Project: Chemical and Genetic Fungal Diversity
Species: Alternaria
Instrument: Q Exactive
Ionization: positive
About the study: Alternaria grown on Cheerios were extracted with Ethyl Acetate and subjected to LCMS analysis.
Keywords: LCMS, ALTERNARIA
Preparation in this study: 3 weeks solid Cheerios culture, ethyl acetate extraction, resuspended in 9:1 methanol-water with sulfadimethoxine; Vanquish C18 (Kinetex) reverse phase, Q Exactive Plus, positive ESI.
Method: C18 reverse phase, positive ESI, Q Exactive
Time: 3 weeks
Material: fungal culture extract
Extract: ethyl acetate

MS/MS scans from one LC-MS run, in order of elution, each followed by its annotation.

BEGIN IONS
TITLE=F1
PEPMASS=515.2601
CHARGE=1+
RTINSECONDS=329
325.0883 94 C13H18NaO8+
326.0918 7
353.2081 4 C21H30NaO3+
515.2600 100 C27H40NaO8+ precursor
END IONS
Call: Likely formula C27H40O8 ([M+Na]+, ion C27H40NaO8+). Class: Prenol lipids.

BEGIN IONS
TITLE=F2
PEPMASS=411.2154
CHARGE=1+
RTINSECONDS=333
93.0697 58 C7H9+
95.0853 37 C7H11+
107.0853 35 C8H11+
119.0852 29 C9H11+
121.0645 35 C8H9O+
135.0802 30 C9H11O+
145.1009 31 C11H13+
157.1008 41 C12H13+
171.1165 30 C13H15+
182.0785 51
182.1172 32
209.1320 33 C16H17+
211.1112 32 C15H15O+
214.1071 52
227.1424 84 C16H19O+
271.1321 67 C17H19O3+
393.2049 39 C25H29O4+
411.2162 100 C25H31O5+ precursor
END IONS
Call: The ion is C25H31O5+.

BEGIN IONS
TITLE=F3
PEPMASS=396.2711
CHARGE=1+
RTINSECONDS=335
83.0102 2 C2H4NaO2+
107.0853 3 C8H11+
109.1009 4 C8H13+
152.1064 3 C9H14NO+
177.0519 3
201.1268 5 C14H17O+
209.1318 3 C16H17+
243.1357 4
245.1527 2
247.1473 4
265.1581 4
321.2390 14 C18H34NaO3+
334.2705 14 C19H37NNaO2+
336.2498 17 C18H35NNaO3+
337.2536 2
360.2499 3
378.2600 5 C20H37NNaO4+
396.2707 100 C20H39NNaO5+ precursor
END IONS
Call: Likely formula C20H39NO5 ([M+Na]+, ion C20H39NNaO5+).

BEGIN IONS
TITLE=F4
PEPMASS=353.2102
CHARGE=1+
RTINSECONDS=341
113.0594 17 C6H9O2+
209.1318 13 C16H17+
221.1319 12 C17H17+
223.1475 13 C17H19+
235.1474 19 C18H19+
237.1630 41 C18H21+
261.1630 14 C20H21+
265.1581 28 C19H21O+
275.1782 14 C21H23+
279.1737 54 C20H23O+
280.1794 15
289.1941 27 C22H25+
293.1882 20
307.2046 100 C22H27O+
308.2082 15
317.1887 22 C23H25O+
335.1992 35 C23H27O2+
353.2054 22
END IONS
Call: The ion is C23H29O3+.

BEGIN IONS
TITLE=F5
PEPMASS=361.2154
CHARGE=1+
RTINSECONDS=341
135.0800 17 C9H11O+
183.1163 23 C14H15+
221.1319 37 C17H17+
223.1475 24 C17H19+
225.1268 15 C16H17O+
239.1424 23 C17H19O+
240.1498 29 C17H20O+•
247.1474 15 C19H19+
259.1476 14 C20H19+
261.1635 16 C20H21+
286.1703 15 C22H22+•
287.1781 17 C22H23+
300.1859 19 C23H24+•
301.1935 42 C23H25+
302.2010 29
315.2096 75 C24H27+
343.2036 29 C25H27O+
361.2146 100 C25H29O2+ precursor
END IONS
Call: Ion formula probably C25H29O2+.

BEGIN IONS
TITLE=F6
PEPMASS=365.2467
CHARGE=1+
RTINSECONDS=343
95.0853 16 C7H11+
109.1009 14 C8H13+
123.0801 19 C8H11O+
135.0800 41 C9H11O+
157.1007 35 C12H13+
171.1162 14 C13H15+
183.1163 42 C14H15+
185.1319 15 C14H17+
187.1476 18 C14H19+
225.1630 19 C17H21+
243.1736 19 C17H23O+
251.1786 29 C19H23+
261.1630 27 C20H21+
269.1891 16 C19H25O+
279.1734 100 C20H23O+
280.1767 14
347.2357 32 C25H31O+
365.2462 89 C25H33O2+ precursor
END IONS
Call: Precursor ion composition C25H33O2+; no structure assigned.

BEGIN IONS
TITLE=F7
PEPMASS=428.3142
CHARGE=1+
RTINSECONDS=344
81.0697 10 C6H9+
93.0697 7 C7H9+
95.0853 8 C7H11+
105.0696 5 C8H9+
107.0852 8 C8H11+
109.1009 6 C8H13+
119.0853 7 C9H11+
121.1009 8 C9H13+
133.1007 6 C10H13+
145.1008 5 C11H13+
147.1164 6 C11H15+
159.1164 5 C12H15+
215.1424 6 C15H19O+
301.2151 8 C20H29O2+
351.2670 23 C25H35O+
369.2774 50 C25H37O2+
370.2808 9
428.3145 100 C27H42NO3+ precursor
END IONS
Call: The ion is C27H42NO3+.

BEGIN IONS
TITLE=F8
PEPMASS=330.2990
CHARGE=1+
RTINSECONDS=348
67.0542 13 C5H7+
69.0698 12 C5H9+
81.0697 21 C6H9+
83.0853 13 C6H11+
95.0489 7 C6H7O+
95.0853 27 C7H11+
97.1010 10 C7H13+
109.1009 27 C8H13+
123.0437 6
135.1165 6 C10H15+
141.0543 7
191.1791 6
252.2679 100 C17H34N+
253.2718 10
270.2784 55 C17H36NO+
271.2816 6
313.2172 9
330.2993 20 C19H40NO3+ precursor
END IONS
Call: Likely formula C19H39NO3 ([M+H]+, ion C19H40NO3+).

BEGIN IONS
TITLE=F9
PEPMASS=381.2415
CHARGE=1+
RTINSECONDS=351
59.0493 32 C3H7O+
93.0697 84 C7H9+
95.0853 33 C7H11+
97.0646 12 C6H9O+
121.0645 51 C8H9O+
139.0750 82 C8H11O2+
145.1008 10 C11H13+
157.1008 100 C12H13+
159.1164 16 C12H15+
183.1164 70 C14H15+
229.1581 13 C16H21O+
243.1737 33 C17H23O+
249.1630 26 C19H21+
269.1895 20 C19H25O+
277.1578 30 C20H21O+
335.2357 10 C24H31O+
363.2311 28 C25H31O2+
381.2408 20 C25H33O3+ precursor
END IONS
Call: The ion is C25H33O3+.

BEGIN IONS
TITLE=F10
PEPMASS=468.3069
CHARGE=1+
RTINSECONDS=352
60.0809 5 C3H10N+
86.0962 15 C5H12N+
104.1067 83 C5H14NO+
124.9995 6 C2H6O4P+
184.0729 100 C5H15NO4P+
235.1322 23 C14H19O3+
285.2424 4
450.3015 5
468.3076 20 C22H47NO7P+ precursor
END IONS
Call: Lipid: LPC 14:0 (C22H46NO7P, [M+H]+). The spectrum gives chain length, not branching or attachment site.

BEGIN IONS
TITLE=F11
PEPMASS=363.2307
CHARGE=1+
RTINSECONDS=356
93.0697 48 C7H9+
107.0853 13 C8H11+
121.0645 75 C8H9O+
145.1008 17 C11H13+
157.1008 37 C12H13+
159.1164 9 C12H15+
183.1164 13 C14H15+
185.1320 100 C14H17+
186.1354 9
191.1062 8 C12H15O2+
243.1738 9 C17H23O+
249.1631 18 C19H21+
264.1865 15 C20H24+•
277.1581 16 C20H21O+
303.2092 9 C23H27+
317.2254 13 C24H29+
345.2202 11 C25H29O+
363.2307 65 C25H31O2+ precursor
END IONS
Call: The ion is C25H31O2+.

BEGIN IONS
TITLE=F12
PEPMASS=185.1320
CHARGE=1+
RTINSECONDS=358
57.0700 1 C4H9+
81.0697 1 C6H9+
93.0696 1 C7H9+
102.0547 1
102.0910 1
121.1008 2 C9H13+
125.0594 2
129.0696 1 C10H9+
139.0750 3
142.0771 2 C11H10+•
143.0851 9 C11H11+
155.0847 1 C12H11+
156.0929 3 C12H12+•
157.1007 10 C12H13+
167.0699 2
167.1061 1
170.1084 12 C13H14+•
185.1319 100 C14H17+ precursor
END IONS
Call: The ion is C14H17+.
Possible structures (probability): Chamazulene, CCc1ccc(C)c2ccc(C)c-2c1 as [M+H]+, p=30%; CC1=CC2=C(C)C3(CC3)C(C)C(O)C2=C1 as [M+H-H2O]+, p=4%; something else, p=66%

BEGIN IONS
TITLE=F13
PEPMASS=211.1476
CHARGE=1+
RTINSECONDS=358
55.0544 1
57.0700 4 C4H9+
70.0651 1
154.0492 1
155.0850 3 C12H11+
156.0929 1
157.1008 1 C12H13+
169.1007 21 C13H13+
170.0812 3
170.1081 10 C13H14+•
171.1138 1
181.1004 3 C14H13+
182.1084 3 C14H14+•
183.1163 12 C14H15+
184.1199 1
196.1242 20 C15H16+•
197.1276 2
211.1475 100 C16H19+ precursor
END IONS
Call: The ion is C16H19+.

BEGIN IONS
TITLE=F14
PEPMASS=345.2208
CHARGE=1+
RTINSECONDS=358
119.0852 7 C9H11+
121.1008 6 C9H13+
145.1009 8 C11H13+
149.0957 6 C10H13O+
173.0956 18 C12H13O+
185.1321 16 C14H17+
209.1320 8 C16H17+
223.1477 16 C17H19+
224.1552 16 C17H20+•
237.1270 13 C17H17O+
244.1242 6 C19H16+•
249.1631 8 C19H21+
251.1786 6 C19H23+
259.1476 30 C20H19+
303.1736 7 C22H23O+
317.2251 18 C24H29+
327.2089 11 C25H27+
345.2202 100 C25H29O+ precursor
END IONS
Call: Ion formula probably C25H29O+.

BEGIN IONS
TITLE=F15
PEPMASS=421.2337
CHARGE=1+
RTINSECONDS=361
69.0698 1 C5H9+
81.0697 2 C6H9+
95.0853 2 C7H11+
149.0592 2 C9H9O2+
184.0854 17 C11H13NaO+•
197.0930 1 C12H14NaO+
211.1085 1 C13H16NaO+
216.0751 27 C11H13NaO3+•
217.0779 1
229.1579 2 C16H21O+
244.1062 2
253.1561 4 C16H22NaO+
269.1506 17 C16H22NaO2+
270.1534 2
271.1664 3 C16H24NaO2+
281.1535 1 C19H21O2+
377.2429 1 C24H34NaO2+
421.2333 100 C25H34NaO4+ precursor
END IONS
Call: Likely formula C25H34O4 ([M+Na]+, ion C25H34NaO4+).

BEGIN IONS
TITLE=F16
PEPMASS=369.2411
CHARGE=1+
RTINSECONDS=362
81.0697 82 C6H9+
93.0697 63 C7H9+
95.0853 93 C7H11+
105.0697 35 C8H9+
107.0853 85 C8H11+
109.1009 84 C8H13+
119.0853 65 C9H11+
121.1009 73 C9H13+
133.1010 51 C10H13+
135.1166 71 C10H15+
145.1010 43 C11H13+
147.1165 55 C11H15+
149.1321 43 C11H17+
159.1163 42 C12H15+
161.1319 39 C12H17+
215.1063 48 C14H15O2+
351.2304 100 C24H31O2+
369.2415 91 C24H33O3+ precursor
END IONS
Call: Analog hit: terpestacin | CC1=CCC2(C)C(=O)C(O)=C(C(C)CO)C2CC=C(C)C(O)CCC(C)=CCC1 | [M+H-H2O]+ | delta -16.0313 | -CH4. Ion formula C24H33O3+. The formula is firmer than the structure.

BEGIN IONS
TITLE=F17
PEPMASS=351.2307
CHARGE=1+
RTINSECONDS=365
57.0336 6 C3H5O+
201.1268 9 C14H17O+
207.1161 24 C16H15+
208.1238 18 C16H16+•
221.1318 13 C17H17+
222.1390 6
223.1474 31 C17H19+
232.1239 10 C18H16+•
235.1473 7 C18H19+
247.1473 36 C19H19+
248.1514 4
265.1579 100 C19H21O+
266.1613 11
291.2094 4 C22H27+
293.1890 5 C21H25O+
309.2197 5 C22H29O+
333.2201 11 C24H29O+
351.2305 27 C24H31O2+ precursor
END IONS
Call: The ion is C24H31O2+. Co-elutes with F16, which gives this ion as a fragment: possibly formed in the source.

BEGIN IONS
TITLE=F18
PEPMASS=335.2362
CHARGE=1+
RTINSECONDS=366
95.0853 16 C7H11+
105.0696 11 C8H9+
107.0852 30 C8H11+
119.0852 16 C9H11+
121.1008 21 C9H13+
147.1164 69 C11H15+
157.1008 12 C12H13+
171.1163 63 C13H15+
201.1269 100 C14H17O+
202.1302 12
209.1320 12 C16H17+
215.1424 19 C15H19O+
223.1476 36 C17H19+
241.1580 25 C17H21O+
248.1509 20
249.1631 32 C19H21+
293.1891 17 C21H25O+
335.2357 66 C24H31O+ precursor
END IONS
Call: Ion formula probably C24H31O+.

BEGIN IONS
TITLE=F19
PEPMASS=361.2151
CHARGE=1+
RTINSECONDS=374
60.0445 7
145.1007 5 C11H13+
153.0542 4
173.0956 8 C12H13O+
201.1269 10 C14H17O+
233.1318 7 C18H17+
247.1474 39 C19H19+
248.1510 4
260.1188 15 C19H16O+•
261.1250 4
275.1423 100 C20H19O+
276.1458 13
287.1778 4
315.2094 11 C24H27+
319.2039 3
333.2201 19 C24H29O+
343.2043 9 C25H27O+
361.2149 61 C25H29O2+ precursor
END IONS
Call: The ion is C25H29O2+.

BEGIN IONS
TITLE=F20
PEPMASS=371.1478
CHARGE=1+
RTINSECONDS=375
55.0544 8 C4H7+
69.0698 4
81.0697 4
95.0853 3
97.1010 14 C7H13+
107.0852 6 C8H11+
119.0853 3
125.0958 21 C8H13O+
247.0593 4
273.0387 5 C14H9O6+
275.0542 4 C14H11O6+
324.0984 5
325.1419 7 C20H21O4+
353.1371 100 C21H21O5+
353.2814 3
354.1405 13
371.1471 9 C21H23O6+ precursor
END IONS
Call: The ion is C21H23O6+.
